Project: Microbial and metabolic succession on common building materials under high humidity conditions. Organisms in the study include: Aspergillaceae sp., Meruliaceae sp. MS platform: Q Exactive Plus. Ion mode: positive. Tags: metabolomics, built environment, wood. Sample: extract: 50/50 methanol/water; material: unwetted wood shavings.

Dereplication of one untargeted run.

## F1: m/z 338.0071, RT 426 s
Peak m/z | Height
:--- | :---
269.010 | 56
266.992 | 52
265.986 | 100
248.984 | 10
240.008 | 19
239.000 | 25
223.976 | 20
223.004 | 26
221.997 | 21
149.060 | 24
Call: Formula only (level 4): C8H10ClF2NO9, [M+H]+.
Peaks: 149.060 C6H10FO3+; 223.004 C7H5F2O6+; 239.000 C7H5F2O7+ loss of CH6ClNO2; 266.992 C5H9ClFO9+ loss of C3H2FN; 269.010 C8H7F2O8+ loss of H4ClNO

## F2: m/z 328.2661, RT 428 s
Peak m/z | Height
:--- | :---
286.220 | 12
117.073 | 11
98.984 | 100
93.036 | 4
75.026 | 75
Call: Not annotated.

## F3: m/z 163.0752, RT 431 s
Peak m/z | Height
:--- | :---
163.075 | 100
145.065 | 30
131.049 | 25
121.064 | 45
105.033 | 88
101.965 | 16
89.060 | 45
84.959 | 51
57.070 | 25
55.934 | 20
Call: Composition C10H11O2+; not identified further. May be an in-source fragment.
Peaks: 105.033 C7H5O+ loss of C3H6O; 121.064 C8H9O+ loss of C2H2O; 131.049 C9H7O+ loss of CH4O; 145.065 C10H9O+ loss of H2O; 163.075 C10H11O2+ precursor
